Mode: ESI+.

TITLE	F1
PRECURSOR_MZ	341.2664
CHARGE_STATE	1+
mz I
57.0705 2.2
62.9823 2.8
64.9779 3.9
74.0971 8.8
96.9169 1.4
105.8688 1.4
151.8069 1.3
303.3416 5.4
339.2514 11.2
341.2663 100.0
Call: No confident match or formula. It comes off at 13.7 min.

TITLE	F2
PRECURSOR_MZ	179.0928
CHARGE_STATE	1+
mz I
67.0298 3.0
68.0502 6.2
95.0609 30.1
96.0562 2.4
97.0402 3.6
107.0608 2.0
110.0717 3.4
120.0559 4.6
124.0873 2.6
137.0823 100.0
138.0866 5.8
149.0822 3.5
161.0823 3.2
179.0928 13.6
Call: Ion formula C8H11N4O+; adduct and structure open. Estimated probability 1.00. It comes off at 14.1 min.
Peak assignments: 179.0928 C8H11N4O+ precursor | 137.0823 C6H9N4+ (C2H2O lost) | 120.0559 C6H6N3+ (C2H5NO lost) | 95.0609 C5H7N2+ (C3H4N2O lost) | 68.0502 C4H6N+ (C4H5N3O lost)

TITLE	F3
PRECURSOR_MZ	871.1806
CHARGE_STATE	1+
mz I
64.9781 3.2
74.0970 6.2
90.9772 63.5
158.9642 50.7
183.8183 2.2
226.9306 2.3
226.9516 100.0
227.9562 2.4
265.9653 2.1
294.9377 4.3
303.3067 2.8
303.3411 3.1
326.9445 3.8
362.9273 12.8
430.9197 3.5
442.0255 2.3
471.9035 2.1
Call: No annotation. It comes off at 12.6 min.

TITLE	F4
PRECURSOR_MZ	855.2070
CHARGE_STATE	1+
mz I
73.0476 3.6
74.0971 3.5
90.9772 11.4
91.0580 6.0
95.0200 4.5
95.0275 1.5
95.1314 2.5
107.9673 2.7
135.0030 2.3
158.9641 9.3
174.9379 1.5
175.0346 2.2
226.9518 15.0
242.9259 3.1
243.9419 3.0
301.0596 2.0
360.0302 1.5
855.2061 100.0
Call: Unassigned. It comes off at 12.6 min.

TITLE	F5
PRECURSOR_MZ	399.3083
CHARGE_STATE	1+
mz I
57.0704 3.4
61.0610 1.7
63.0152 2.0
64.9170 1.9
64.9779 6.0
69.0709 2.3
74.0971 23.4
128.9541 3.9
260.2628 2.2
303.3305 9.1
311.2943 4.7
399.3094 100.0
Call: Unassigned. It comes off at 12.4 min.

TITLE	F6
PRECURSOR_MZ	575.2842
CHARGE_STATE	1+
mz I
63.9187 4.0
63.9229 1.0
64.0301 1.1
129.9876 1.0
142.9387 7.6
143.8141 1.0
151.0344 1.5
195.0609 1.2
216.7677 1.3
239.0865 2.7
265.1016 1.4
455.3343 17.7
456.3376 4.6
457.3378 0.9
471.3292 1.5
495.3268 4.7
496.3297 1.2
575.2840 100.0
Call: No annotation. It comes off at 13.6 min.

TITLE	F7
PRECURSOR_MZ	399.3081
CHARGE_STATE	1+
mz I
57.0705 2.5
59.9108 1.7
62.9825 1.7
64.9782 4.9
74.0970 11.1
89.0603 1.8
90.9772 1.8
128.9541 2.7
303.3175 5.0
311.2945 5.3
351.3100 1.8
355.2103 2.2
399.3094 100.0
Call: Unknown. It comes off at 13.3 min.

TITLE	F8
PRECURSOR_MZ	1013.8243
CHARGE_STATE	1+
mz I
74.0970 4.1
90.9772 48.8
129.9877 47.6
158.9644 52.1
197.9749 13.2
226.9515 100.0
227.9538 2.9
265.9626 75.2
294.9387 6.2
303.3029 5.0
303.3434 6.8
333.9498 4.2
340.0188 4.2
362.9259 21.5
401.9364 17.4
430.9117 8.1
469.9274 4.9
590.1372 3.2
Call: Unassigned. It comes off at 13.3 min.

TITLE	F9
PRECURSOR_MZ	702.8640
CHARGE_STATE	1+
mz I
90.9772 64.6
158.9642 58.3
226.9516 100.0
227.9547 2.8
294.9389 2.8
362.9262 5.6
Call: Not annotated. It comes off at 13.8 min.

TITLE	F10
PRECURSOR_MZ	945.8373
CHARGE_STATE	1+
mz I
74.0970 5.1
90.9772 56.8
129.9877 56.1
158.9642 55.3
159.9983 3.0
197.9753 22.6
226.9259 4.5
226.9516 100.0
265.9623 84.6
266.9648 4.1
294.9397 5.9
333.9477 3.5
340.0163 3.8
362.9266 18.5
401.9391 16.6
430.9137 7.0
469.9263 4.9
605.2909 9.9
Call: Not annotated. It comes off at 13.2 min.

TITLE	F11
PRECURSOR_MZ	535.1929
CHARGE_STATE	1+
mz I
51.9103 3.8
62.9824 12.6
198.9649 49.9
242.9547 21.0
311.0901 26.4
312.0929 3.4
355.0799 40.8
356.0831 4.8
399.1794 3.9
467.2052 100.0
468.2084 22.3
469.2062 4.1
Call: No annotation. It comes off at 13.5 min.

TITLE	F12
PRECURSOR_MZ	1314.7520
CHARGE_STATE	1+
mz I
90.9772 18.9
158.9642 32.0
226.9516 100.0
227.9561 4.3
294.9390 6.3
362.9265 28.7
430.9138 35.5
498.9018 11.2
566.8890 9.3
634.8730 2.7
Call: Unknown. It comes off at 12.6 min.

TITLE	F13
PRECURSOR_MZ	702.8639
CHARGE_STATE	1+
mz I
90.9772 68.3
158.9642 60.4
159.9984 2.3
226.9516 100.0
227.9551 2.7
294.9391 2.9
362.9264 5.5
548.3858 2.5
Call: Unassigned. It comes off at 13.2 min.

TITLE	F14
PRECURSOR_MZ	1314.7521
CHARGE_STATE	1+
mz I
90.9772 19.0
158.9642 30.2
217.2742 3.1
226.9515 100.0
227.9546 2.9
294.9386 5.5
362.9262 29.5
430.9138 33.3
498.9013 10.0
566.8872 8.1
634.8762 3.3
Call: Not annotated. It comes off at 13.6 min.

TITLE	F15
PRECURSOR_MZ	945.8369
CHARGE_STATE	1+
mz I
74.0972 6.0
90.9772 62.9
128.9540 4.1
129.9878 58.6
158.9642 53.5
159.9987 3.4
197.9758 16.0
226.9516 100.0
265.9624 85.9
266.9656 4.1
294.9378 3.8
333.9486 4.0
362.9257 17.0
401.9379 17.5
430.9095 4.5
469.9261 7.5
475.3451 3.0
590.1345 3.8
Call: Not annotated. It comes off at 13.3 min.

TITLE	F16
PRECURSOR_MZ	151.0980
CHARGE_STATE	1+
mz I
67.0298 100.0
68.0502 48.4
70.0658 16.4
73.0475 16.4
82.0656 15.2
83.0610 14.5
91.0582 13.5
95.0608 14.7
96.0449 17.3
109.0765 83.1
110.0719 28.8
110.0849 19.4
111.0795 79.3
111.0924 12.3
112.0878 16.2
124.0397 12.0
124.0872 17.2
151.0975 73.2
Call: Ion formula C7H11N4+; adduct and structure open. Estimated probability 0.91. It comes off at 14.3 min.
Peak assignments: 151.0975 C7H11N4+ precursor | 124.0872 C6H10N3+ (HCN lost) | 112.0878 C5H10N3+ (C2HN lost) | 111.0924 C6H11N2+ (CN2 lost) | 110.0719 C5H8N3+ (C2H3N lost) | 109.0765 C6H9N2+ (CH2N2 lost) | 95.0608 C5H7N2+ (C2H4N2 lost) | 83.0610 C4H7N2+ (C3H4N2 lost) | 82.0656 C5H8N+ (C2H3N3 lost) | 70.0658 C4H8N+ (C3H3N3 lost) | 68.0502 C4H6N+ (C3H5N3 lost) | 67.0298 C3H3N2+ (C4H8N2 lost)

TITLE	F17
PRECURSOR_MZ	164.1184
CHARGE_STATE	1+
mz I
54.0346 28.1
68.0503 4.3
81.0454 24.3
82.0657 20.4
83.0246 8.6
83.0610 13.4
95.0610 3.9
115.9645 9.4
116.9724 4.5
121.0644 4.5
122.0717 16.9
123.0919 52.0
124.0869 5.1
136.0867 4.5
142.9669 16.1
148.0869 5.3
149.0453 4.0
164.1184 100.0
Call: Ion formula C9H14N3+; adduct and structure open. Estimated probability 0.98. It comes off at 14.3 min.
Peak assignments: 164.1184 C9H14N3+ precursor | 148.0869 C8H10N3+ (CH4 lost) | 136.0867 C7H10N3+ (C2H4 lost) | 124.0869 C6H10N3+ (C3H4 lost) | 123.0919 C7H11N2+ (C2H3N lost) | 122.0717 C6H8N3+ (C3H6 lost) | 95.0610 C5H7N2+ (C4H7N lost) | 83.0610 C4H7N2+ (C5H7N lost) | 82.0657 C5H8N+ (C4H6N2 lost) | 81.0454 C4H5N2+ (C5H9N lost) | 68.0503 C4H6N+ (C5H8N2 lost) | 54.0346 C3H4N+ (C6H10N2 lost)

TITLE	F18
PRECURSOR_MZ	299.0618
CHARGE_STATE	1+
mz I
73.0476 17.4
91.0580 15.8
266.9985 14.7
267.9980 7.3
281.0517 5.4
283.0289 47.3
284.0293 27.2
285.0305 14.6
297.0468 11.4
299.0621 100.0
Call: Unassigned. It comes off at 14.3 min.

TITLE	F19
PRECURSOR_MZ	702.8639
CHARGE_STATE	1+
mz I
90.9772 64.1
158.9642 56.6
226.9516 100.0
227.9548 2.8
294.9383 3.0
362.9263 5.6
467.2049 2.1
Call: No annotation. It comes off at 13.5 min.

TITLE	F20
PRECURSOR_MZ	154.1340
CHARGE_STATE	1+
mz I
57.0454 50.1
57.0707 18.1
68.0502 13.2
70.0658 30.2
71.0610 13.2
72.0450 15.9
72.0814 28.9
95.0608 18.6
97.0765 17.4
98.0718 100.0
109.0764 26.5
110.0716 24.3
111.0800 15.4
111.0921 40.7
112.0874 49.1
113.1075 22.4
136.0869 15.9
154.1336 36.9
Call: Ion formula C8H16N3+; adduct and structure open. Estimated probability 0.99. It comes off at 14.2 min.
Peak assignments: 154.1336 C8H16N3+ precursor | 113.1075 C6H13N2+ (C2H3N lost) | 112.0874 C5H10N3+ (C3H6 lost) | 111.0921 C6H11N2+ (C2H5N lost) | 110.0716 C5H8N3+ (C3H8 lost) | 109.0764 C6H9N2+ (C2H7N lost) | 98.0718 C4H8N3+ (C4H8 lost) | 97.0765 C5H9N2+ (C3H7N lost) | 95.0608 C5H7N2+ (C3H9N lost) | 72.0814 C4H10N+ (C4H6N2 lost) | 71.0610 C3H7N2+ (C5H9N lost) | 70.0658 C4H8N+ (C4H8N2 lost) | 68.0502 C4H6N+ (C4H10N2 lost) | 57.0707 C4H9+ (C4H7N3 lost) | 57.0454 C2H5N2+ (C6H11N lost)

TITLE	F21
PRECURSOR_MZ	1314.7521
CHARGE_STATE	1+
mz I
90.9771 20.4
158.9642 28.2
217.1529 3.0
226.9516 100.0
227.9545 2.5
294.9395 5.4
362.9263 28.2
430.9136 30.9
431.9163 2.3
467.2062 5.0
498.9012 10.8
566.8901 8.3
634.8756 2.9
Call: Unknown. It comes off at 13.5 min.

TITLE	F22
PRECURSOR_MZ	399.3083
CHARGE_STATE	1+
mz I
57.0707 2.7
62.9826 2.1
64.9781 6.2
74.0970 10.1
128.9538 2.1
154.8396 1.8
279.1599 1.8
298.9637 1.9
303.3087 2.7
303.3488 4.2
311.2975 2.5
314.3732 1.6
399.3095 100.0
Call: Unassigned. It comes off at 13.7 min.

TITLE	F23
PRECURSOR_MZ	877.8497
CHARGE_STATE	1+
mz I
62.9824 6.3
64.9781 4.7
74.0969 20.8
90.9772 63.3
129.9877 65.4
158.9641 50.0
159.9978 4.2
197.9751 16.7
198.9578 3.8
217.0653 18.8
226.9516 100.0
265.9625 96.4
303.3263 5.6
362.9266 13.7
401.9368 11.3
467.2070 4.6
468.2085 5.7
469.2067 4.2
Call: Unknown. It comes off at 13.6 min.

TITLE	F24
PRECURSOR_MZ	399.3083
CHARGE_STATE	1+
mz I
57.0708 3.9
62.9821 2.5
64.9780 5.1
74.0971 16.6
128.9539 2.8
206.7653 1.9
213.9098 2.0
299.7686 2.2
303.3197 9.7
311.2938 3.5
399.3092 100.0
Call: Unknown. It comes off at 12.6 min.

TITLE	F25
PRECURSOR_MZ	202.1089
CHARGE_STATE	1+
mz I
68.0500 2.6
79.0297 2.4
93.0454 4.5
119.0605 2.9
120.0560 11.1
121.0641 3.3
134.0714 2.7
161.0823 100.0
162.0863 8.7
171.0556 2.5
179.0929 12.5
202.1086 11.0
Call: Ion formula C10H12N5+; adduct and structure open. Estimated probability 0.99. It comes off at 14.1 min.
Peak assignments: 202.1086 C10H12N5+ precursor | 161.0823 C8H9N4+ (C2H3N lost) | 120.0560 C6H6N3+ (C4H6N2 lost) | 93.0454 C5H5N2+ (C5H7N3 lost)

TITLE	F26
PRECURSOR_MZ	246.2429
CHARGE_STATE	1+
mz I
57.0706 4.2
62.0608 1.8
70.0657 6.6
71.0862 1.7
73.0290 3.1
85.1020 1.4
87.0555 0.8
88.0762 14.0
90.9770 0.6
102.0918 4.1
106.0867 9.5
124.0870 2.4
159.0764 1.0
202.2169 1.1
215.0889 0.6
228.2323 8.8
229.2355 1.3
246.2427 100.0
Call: Ion formula C14H32NO2+; adduct and structure open. Estimated probability 1.00. It comes off at 13.9 min.
Peak assignments: 246.2427 C14H32NO2+ precursor | 228.2323 C14H30NO+ (H2O lost) | 202.2169 C12H28NO+ (C2H4O lost) | 85.1020 C6H13+ (C8H19NO2 lost) | 73.0290 C3H5O2+ (C11H27N lost) | 71.0862 C5H11+ (C9H21NO2 lost) | 57.0706 C4H9+ (C10H23NO2 lost)

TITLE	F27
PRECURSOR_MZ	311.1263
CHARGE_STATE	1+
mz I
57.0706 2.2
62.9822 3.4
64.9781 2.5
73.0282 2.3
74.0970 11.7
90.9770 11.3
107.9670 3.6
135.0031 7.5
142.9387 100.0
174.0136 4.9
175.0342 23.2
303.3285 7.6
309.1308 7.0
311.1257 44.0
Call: Unknown. It comes off at 13.0 min.

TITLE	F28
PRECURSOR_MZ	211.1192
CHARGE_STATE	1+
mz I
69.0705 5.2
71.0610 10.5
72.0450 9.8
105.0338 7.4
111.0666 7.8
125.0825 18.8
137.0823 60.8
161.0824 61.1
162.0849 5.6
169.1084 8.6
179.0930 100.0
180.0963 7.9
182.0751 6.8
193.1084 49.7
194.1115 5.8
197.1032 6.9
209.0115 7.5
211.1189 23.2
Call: Likely formula C9H14N4O2 ([M+H]+, ion C9H15N4O2+). Estimated probability 0.88. It comes off at 14.2 min.
Peak assignments: 211.1189 C9H15N4O2+ precursor | 197.1032 C8H13N4O2+ (CH2 lost) | 193.1084 C9H13N4O+ (H2O lost) | 179.0930 C8H11N4O+ (CH4O lost) | 169.1084 C7H13N4O+ (C2H2O lost) | 161.0824 C8H9N4+ (CH6O2 lost) | 137.0823 C6H9N4+ (C3H6O2 lost) | 125.0825 C5H9N4+ (C4H6O2 lost) | 111.0666 C4H7N4+ (C5H8O2 lost) | 105.0338 C7H5O+ (C2H10N4O lost) | 72.0450 C3H6NO+ (C6H9N3O lost) | 71.0610 C3H7N2+ (C6H8N2O2 lost) | 69.0705 C5H9+ (C4H6N4O2 lost)

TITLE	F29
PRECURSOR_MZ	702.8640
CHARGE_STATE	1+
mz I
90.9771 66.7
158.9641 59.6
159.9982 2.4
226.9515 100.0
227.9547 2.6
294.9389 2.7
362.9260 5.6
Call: Not annotated. It comes off at 13.9 min.

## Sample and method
MS platform: Q Exactive HF
Study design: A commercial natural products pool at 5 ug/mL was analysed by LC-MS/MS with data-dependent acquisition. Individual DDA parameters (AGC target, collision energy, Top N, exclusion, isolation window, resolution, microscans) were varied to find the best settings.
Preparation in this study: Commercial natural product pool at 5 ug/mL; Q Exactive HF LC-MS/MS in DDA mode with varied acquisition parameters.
Material: commercial natural products pool
Method: DDA, isolation window setting 4
Dose: 5 ug/mL
Dataset: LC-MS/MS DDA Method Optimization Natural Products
Keywords: Natural compounds, Parameters, DDA
